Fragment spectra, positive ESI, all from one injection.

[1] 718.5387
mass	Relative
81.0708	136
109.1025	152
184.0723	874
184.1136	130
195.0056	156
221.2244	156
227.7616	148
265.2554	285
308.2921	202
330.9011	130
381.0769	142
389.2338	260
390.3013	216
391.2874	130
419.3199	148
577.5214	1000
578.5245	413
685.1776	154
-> Composition C39H77NO8P+; not identified further. Likely class: Glycerophospholipids. (p = 0.99). Elutes at 8.5 min.
Peak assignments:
  81.0708 = C6H9+
  184.0723 = C5H15NO4P+
  195.0056 = C5H8O6P+
  221.2244 = C16H29+
  308.2921 = C20H38NO+
  390.3013 = C24H40NO3+
  391.2874 = C27H37NO+•
  577.5214 = C37H69O4+

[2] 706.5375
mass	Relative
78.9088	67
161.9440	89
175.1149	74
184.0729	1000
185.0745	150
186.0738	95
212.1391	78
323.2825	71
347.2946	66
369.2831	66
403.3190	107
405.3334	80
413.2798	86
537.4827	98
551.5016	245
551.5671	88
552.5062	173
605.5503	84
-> Fragments are those of a phosphatidylcholine. Mass fits PC 30:0, C38H76NO8P, as [M+H]+. Only the total of carbons and double bonds is known. Elutes at 9.4 min.
Peak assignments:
  184.0729 = C5H15NO4P+
  212.1391 = C8H23NO3P+
  347.2946 = C23H39O2+
  551.5016 = C35H67O4+

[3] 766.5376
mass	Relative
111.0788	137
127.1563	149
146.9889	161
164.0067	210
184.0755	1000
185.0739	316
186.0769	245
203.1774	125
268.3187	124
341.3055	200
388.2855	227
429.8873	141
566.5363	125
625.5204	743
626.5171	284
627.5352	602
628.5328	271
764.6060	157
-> Composition C43H77NO8P+; not identified further. Likely class: Glycerophospholipids. (p = 0.96). Elutes at 9.9 min.
Peak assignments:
  184.0755 = C12H10NO+
  186.0769 = C8H12NO4+
  341.3055 = C21H41O3+
  388.2855 = C24H38NO3+
  625.5204 = C41H69O4+
  627.5352 = C41H71O4+

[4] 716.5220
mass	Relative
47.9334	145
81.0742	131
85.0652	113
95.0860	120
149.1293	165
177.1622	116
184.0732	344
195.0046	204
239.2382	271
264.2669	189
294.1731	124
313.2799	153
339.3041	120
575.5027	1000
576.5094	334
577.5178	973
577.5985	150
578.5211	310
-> Composition C39H75NO8P+; not identified further. Likely class: Glycerophospholipids. (p = 0.98). Elutes at 10.4 min.
Peak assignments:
  85.0652 = C5H9O+
  95.0860 = C7H11+
  177.1622 = C13H21+
  184.0732 = C5H15NO4P+
  195.0046 = C5H8O6P+
  239.2382 = C16H31O+
  264.2669 = C18H34N+
  339.3041 = C25H39+
  575.5027 = C37H67O4+
  576.5094 = C33H71NO4P+
  577.5178 = C37H69O4+

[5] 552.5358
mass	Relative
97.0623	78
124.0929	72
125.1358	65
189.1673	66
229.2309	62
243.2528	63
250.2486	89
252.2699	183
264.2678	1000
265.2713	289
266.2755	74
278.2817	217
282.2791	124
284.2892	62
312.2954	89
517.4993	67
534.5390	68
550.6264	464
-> Fragments are those of a ceramide. Mass fits Cer 18:1;O2/17:0, C35H69NO3, as [M+H]+. Double-bond positions are not determined. Elutes at 10.7 min.
Peak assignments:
  252.2699 = C17H34N+
  264.2678 = C18H34N+
  278.2817 = C19H36N+
  282.2791 = C18H36NO+
  517.4993 = C35H65O2+

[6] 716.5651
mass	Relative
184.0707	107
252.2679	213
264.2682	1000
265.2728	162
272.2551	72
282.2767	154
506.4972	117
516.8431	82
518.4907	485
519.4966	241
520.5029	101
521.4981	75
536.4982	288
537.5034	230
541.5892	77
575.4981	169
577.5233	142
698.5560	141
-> C40H78NO9+; most likely C40H77NO9 as [M+H]+. No structure assigned. Likely class: Sphingolipids. (p = 0.93). Elutes at 10.9 min.
Peak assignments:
  252.2679 = C17H34N+
  264.2682 = C18H34N+
  282.2767 = C18H36NO+
  518.4907 = C34H64NO2+
  536.4982 = C38H64O+•
  537.5034 = C38H65O+
  575.4981 = C37H67O4+
  698.5560 = C40H76NO8+

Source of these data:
MS platform: maXis
Run type: medium control
Dataset: Bicarbonate and Pseudomonas 3D
Tags: 3D Microbial culture
